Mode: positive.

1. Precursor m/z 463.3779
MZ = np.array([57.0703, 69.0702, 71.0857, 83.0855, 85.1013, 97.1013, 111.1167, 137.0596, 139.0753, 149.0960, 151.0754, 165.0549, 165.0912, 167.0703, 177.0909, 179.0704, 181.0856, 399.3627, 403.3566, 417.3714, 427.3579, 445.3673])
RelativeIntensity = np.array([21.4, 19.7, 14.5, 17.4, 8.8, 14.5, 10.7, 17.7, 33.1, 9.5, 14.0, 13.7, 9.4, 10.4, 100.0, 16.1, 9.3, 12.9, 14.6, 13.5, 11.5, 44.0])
Composition C29H51O4+; not identified further. Eluted at 512 s.
Annotated peaks: 57.0703 C4H9+; 69.0702 C5H9+; 71.0857 C5H11+; 83.0855 C6H11+; 85.1013 C6H13+; 97.1013 C7H13+; 111.1167 C8H15+; 137.0596 C8H9O2+; 139.0753 C8H11O2+; 149.0960 C10H13O+; 151.0754 C9H11O2+; 165.0549 C9H9O3+; 165.0912 C10H13O2+; 167.0703 C9H11O3+; 177.0909 C11H13O2+; 179.0704 C10H11O3+; 181.0856 C10H13O3+; 399.3627 C28H47O+ loss of CH2O2 + H2O; 403.3566 C27H47O2+ loss of C2H4O2; 417.3714 C28H49O2+ loss of CH2O2; 427.3579 C29H47O2+ loss of 2 H2O; 445.3673 C29H49O3+ loss of H2O

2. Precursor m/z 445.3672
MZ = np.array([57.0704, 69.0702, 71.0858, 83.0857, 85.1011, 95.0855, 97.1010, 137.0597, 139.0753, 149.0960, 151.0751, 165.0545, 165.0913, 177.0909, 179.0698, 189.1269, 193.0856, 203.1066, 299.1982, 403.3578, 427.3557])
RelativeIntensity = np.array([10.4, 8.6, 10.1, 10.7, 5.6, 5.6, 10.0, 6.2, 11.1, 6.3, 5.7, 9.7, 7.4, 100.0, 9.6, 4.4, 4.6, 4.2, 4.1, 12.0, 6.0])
Composition C29H49O3+; not identified further. Likely class: Prenol lipids. Eluted at 513 s.
Annotated peaks: 57.0704 C4H9+; 69.0702 C5H9+; 71.0858 C5H11+; 83.0857 C6H11+; 85.1011 C6H13+; 95.0855 C7H11+; 97.1010 C7H13+; 137.0597 C8H9O2+; 139.0753 C8H11O2+; 149.0960 C10H13O+; 151.0751 C9H11O2+; 165.0545 C9H9O3+; 165.0913 C10H13O2+; 177.0909 C11H13O2+; 179.0698 C10H11O3+; 189.1269 C13H17O+; 193.0856 C11H13O3+; 203.1066 C13H15O2+; 403.3578 C27H47O2+ loss of C2H2O; 427.3557 C29H47O2+ loss of H2O

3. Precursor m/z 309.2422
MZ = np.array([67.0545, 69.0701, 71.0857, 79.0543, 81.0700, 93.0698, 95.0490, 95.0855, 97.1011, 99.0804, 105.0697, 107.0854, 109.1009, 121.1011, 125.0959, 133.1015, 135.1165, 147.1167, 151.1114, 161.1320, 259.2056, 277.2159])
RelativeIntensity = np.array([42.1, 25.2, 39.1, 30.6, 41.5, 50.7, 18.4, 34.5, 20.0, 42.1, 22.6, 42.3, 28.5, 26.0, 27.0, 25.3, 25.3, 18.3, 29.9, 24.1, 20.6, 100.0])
Level 3: related to FA 18:3;O, with +CH2 (+14.0157 Da). So [M+H]+ of C19H32O3. Most simply one more CH2 (methylated form or homolog), position undetermined. The link is tentative. Eluted at 516 s.
Annotated peaks: 67.0545 C5H7+; 69.0701 C5H9+; 71.0857 C5H11+; 79.0543 C6H7+; 81.0700 C6H9+; 93.0698 C7H9+; 95.0490 C6H7O+; 95.0855 C7H11+; 97.1011 C7H13+; 99.0804 C6H11O+; 105.0697 C8H9+; 107.0854 C8H11+; 109.1009 C8H13+; 125.0959 C8H13O+; 133.1015 C10H13+; 135.1165 C10H15+; 147.1167 C11H15+; 151.1114 C10H15O+; 161.1320 C12H17+; 277.2159 C18H29O2+ loss of CH4O

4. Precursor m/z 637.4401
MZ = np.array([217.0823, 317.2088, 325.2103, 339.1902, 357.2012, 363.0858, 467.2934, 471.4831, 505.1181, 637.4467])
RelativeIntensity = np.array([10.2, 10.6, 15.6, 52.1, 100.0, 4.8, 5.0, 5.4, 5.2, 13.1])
Not annotated. Eluted at 526 s.

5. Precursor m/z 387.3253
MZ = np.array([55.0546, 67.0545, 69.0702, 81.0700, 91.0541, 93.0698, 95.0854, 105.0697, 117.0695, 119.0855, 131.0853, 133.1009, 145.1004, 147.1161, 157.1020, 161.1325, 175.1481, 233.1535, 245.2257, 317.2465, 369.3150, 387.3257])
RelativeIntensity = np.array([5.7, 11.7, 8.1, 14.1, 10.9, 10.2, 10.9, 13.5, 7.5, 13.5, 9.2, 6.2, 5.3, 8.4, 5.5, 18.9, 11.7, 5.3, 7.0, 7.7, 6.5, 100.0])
Composition C26H43O2+; not identified further. Eluted at 527 s.
Annotated peaks: 55.0546 C4H7+; 67.0545 C5H7+; 69.0702 C5H9+; 81.0700 C6H9+; 91.0541 C7H7+; 93.0698 C7H9+; 95.0854 C7H11+; 105.0697 C8H9+; 117.0695 C9H9+; 119.0855 C9H11+; 131.0853 C10H11+; 133.1009 C10H13+; 145.1004 C11H13+; 147.1161 C11H15+; 157.1020 C12H13+; 161.1325 C12H17+; 175.1481 C13H19+; 233.1535 C15H21O2+; 245.2257 C18H29+; 317.2465 C21H33O2+ loss of C5H10; 369.3150 C26H41O+ loss of H2O; 387.3257 precursor

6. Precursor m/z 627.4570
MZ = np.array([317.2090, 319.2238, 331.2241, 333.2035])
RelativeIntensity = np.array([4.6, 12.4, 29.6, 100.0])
No annotation. Eluted at 535 s.

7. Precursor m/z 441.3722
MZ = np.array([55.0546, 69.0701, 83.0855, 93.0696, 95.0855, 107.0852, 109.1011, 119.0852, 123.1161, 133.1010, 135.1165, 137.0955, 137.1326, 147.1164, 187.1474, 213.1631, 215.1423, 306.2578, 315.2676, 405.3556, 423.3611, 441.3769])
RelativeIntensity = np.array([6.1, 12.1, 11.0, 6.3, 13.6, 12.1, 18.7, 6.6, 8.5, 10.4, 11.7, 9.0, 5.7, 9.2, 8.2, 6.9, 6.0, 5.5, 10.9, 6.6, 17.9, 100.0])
No confident match or formula. Eluted at 536 s.

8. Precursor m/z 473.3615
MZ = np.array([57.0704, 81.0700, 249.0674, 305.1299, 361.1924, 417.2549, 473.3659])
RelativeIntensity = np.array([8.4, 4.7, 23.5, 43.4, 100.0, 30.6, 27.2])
No annotation. Eluted at 546 s.

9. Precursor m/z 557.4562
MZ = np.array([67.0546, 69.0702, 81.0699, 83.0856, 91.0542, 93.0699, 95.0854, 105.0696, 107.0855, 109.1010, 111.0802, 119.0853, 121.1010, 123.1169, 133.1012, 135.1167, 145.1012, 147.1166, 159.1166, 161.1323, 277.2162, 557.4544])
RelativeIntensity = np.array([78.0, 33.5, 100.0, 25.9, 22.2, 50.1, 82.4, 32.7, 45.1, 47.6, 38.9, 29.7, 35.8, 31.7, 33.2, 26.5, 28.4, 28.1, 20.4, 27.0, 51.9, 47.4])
Composition C36H61O4+; not identified further. Likely class: Fatty Acyls. Eluted at 547 s.
Annotated peaks: 67.0546 C5H7+; 69.0702 C5H9+; 81.0699 C6H9+; 83.0856 C6H11+; 91.0542 C7H7+; 93.0699 C7H9+; 95.0854 C7H11+; 105.0696 C8H9+; 107.0855 C8H11+; 109.1010 C8H13+; 111.0802 C7H11O+; 119.0853 C9H11+; 123.1169 C9H15+; 133.1012 C10H13+; 135.1167 C10H15+; 145.1012 C11H13+; 147.1166 C11H15+; 159.1166 C12H15+; 161.1323 C12H17+; 277.2162 C18H29O2+; 557.4544 precursor

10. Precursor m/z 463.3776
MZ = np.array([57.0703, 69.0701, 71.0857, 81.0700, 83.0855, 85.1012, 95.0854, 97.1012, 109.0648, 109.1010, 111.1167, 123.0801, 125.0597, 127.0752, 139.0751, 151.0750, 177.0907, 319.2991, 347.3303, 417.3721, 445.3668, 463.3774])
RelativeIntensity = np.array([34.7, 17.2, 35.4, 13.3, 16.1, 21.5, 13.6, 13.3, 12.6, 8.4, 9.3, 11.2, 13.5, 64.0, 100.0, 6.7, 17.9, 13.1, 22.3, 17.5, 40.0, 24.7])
Composition C29H51O4+; not identified further. Eluted at 555 s.
Annotated peaks: 57.0703 C4H9+; 69.0701 C5H9+; 71.0857 C5H11+; 81.0700 C6H9+; 83.0855 C6H11+; 85.1012 C6H13+; 95.0854 C7H11+; 97.1012 C7H13+; 109.0648 C7H9O+; 109.1010 C8H13+; 111.1167 C8H15+; 123.0801 C8H11O+; 125.0597 C7H9O2+; 127.0752 C7H11O2+; 139.0751 C8H11O2+; 151.0750 C9H11O2+; 177.0907 C11H13O2+; 319.2991 C22H39O+; 347.3303 C24H43O+; 417.3721 C28H49O2+ loss of CH2O2; 445.3668 C29H49O3+ loss of H2O; 463.3774 precursor

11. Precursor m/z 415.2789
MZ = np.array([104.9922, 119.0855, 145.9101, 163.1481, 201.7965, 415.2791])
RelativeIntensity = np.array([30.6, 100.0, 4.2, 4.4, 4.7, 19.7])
Unknown. Eluted at 555 s.

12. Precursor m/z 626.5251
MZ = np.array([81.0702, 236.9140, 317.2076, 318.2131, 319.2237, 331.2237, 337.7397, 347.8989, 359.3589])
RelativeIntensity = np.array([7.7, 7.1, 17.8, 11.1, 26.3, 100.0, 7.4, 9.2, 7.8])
No confident match or formula. Eluted at 563 s.

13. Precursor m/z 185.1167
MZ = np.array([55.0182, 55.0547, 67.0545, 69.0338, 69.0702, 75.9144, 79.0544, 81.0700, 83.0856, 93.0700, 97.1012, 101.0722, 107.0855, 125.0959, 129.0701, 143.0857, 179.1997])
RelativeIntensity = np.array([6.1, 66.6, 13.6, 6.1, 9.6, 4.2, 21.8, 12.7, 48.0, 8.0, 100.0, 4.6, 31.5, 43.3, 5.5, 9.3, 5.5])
Composition C10H17O3+; not identified further. Eluted at 564 s.
Annotated peaks: 55.0182 C3H3O+; 55.0547 C4H7+; 67.0545 C5H7+; 69.0338 C4H5O+; 69.0702 C5H9+; 79.0544 C6H7+; 81.0700 C6H9+; 83.0856 C6H11+; 93.0700 C7H9+ loss of C3H8O3; 97.1012 C7H13+ loss of C3H4O3; 107.0855 C8H11+ loss of C2H6O3; 125.0959 C8H13O+ loss of C2H4O2

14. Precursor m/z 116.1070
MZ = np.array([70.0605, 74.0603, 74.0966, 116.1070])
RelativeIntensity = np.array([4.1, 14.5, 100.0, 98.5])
Composition C6H14NO+; not identified further. Likely class: Carboxylic acids and derivatives. Eluted at 576 s.
Annotated peaks: 74.0603 C3H8NO+ loss of C3H6; 74.0966 C4H12N+ loss of C2H2O; 116.1070 precursor

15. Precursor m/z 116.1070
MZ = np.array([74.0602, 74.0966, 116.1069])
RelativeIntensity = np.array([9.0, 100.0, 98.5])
Composition C6H14NO+; not identified further. Likely class: Carboxylic acids and derivatives. Eluted at 606 s.
Annotated peaks: 74.0602 C3H8NO+ loss of C3H6; 74.0966 C4H12N+ loss of C2H2O; 116.1069 precursor

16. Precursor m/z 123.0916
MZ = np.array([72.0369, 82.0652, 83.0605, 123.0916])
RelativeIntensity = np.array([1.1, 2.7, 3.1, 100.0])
Composition C7H11N2+; not identified further. Eluted at 704 s.
Annotated peaks: 82.0652 C5H8N+ loss of C2H3N; 83.0605 C4H7N2+ loss of C3H4; 123.0916 precursor

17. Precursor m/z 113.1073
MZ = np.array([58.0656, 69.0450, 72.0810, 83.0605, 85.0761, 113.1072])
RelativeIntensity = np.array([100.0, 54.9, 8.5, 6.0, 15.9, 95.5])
Likely formula C6H12N2 ([M+H]+, ion C6H13N2+). Likely class: Organonitrogen compounds. Eluted at 705 s.
Candidates for C6H13N2 [M]+, with the chance of each: cyanomethyl-ethyl-dimethylazanium, CC[N+](C)(C)CC#N 0.15; none of these 0.85
Annotated peaks: 58.0656 C3H8N+ loss of C3H5N; 69.0450 C3H5N2+ loss of C3H8; 72.0810 C4H10N+ loss of C2H3N; 83.0605 C4H7N2+ loss of C2H6; 85.0761 C4H9N2+ loss of C2H4; 113.1072 precursor

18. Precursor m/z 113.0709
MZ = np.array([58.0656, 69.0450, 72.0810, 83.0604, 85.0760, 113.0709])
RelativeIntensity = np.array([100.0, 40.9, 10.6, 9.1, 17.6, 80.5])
Composition C5H9N2O+; not identified further. Eluted at 706 s.
Annotated peaks: 58.0656 C3H8N+ loss of C2HNO; 69.0450 C3H5N2+ loss of C2H4O; 83.0604 C4H7N2+ loss of CH2O; 85.0760 C4H9N2+ loss of CO; 113.0709 precursor

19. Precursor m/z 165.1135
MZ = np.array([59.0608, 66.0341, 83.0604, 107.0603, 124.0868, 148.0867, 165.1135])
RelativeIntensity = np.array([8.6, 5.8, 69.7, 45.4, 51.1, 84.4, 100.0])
Composition C8H13N4+; not identified further. Eluted at 708 s.
Annotated peaks: 59.0608 C2H7N2+; 66.0341 C4H4N+ loss of C4H9N3; 83.0604 C4H7N2+ loss of C4H6N2; 107.0603 C6H7N2+ loss of C2H6N2; 124.0868 C6H10N3+ loss of C2H3N; 148.0867 C8H10N3+ loss of NH3; 165.1135 precursor

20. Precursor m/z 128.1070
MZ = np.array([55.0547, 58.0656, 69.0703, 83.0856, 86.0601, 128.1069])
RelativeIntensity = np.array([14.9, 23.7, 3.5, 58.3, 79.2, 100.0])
Composition C7H14NO+; not identified further. Eluted at 709 s.
Annotated peaks: 55.0547 C4H7+ loss of C3H7NO; 58.0656 C3H8N+ loss of C4H6O; 69.0703 C5H9+ loss of C2H5NO; 83.0856 C6H11+ loss of CH3NO; 86.0601 C4H8NO+ loss of C3H6; 128.1069 precursor

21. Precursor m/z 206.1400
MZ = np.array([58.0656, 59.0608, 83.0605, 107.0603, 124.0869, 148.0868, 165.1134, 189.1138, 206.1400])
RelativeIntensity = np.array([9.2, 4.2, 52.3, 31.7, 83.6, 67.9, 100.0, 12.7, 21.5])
Composition C10H16N5+; not identified further. Eluted at 709 s.
Annotated peaks: 58.0656 C3H8N+; 59.0608 C2H7N2+; 83.0605 C4H7N2+; 107.0603 C6H7N2+ loss of C4H9N3; 124.0869 C6H10N3+ loss of C4H6N2; 148.0868 C8H10N3+ loss of C2H6N2; 165.1134 C8H13N4+ loss of C2H3N; 189.1138 C10H13N4+ loss of NH3; 206.1400 precursor

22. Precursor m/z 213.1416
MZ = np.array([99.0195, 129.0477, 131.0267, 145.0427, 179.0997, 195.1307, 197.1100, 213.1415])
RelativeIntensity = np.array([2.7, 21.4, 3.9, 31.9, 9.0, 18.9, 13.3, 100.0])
No confident match or formula. Eluted at 710 s.

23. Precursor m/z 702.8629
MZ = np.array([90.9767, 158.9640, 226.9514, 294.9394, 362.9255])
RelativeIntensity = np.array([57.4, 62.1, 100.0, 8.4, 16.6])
Not annotated. Eluted at 710 s.

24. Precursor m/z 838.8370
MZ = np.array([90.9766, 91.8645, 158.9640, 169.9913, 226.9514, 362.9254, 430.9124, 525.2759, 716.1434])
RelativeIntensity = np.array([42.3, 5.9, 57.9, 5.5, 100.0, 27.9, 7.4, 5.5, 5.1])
No annotation. Eluted at 711 s.

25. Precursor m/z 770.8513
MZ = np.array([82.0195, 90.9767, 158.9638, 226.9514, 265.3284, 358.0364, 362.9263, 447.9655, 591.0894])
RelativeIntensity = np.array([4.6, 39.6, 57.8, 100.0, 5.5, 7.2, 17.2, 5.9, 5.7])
Unknown. Eluted at 711 s.

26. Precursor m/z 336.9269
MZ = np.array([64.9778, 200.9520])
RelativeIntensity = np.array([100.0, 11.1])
Not annotated. Eluted at 712 s.

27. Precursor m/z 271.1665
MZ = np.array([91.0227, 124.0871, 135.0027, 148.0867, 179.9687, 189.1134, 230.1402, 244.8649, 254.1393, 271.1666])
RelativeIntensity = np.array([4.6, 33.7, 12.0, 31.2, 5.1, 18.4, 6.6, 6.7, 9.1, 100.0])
Ion formula probably C14H19N6+. Eluted at 712 s.
Annotated peaks: 124.0871 C6H10N3+; 148.0867 C8H10N3+; 189.1134 C10H13N4+ loss of C4H6N2; 230.1402 C12H16N5+ loss of C2H3N; 254.1393 C14H16N5+ loss of NH3; 271.1666 precursor

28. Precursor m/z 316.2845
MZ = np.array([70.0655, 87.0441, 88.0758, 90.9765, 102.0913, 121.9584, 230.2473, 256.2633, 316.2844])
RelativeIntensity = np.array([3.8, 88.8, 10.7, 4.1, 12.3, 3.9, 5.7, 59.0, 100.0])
Likely formula C18H37NO3 ([M+H]+, ion C18H38NO3+). Eluted at 712 s.
Candidates for C18H37NO3 [M+H]+, with the chance of each: 2-[dodecyl(2-hydroxyethyl)amino]ethyl acetate, CCCCCCCCCCCCN(CCO)CCOC(C)=O 0.57; none of these 0.43
Annotated peaks: 70.0655 C4H8N+; 87.0441 C4H7O2+; 88.0758 C4H10NO+; 102.0913 C5H12NO+; 230.2473 C14H32NO+ loss of C4H6O2; 256.2633 C16H34NO+ loss of C2H4O2; 316.2844 precursor

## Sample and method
Source given for the study: environmental samples
MS platform: Q Exactive
Sample: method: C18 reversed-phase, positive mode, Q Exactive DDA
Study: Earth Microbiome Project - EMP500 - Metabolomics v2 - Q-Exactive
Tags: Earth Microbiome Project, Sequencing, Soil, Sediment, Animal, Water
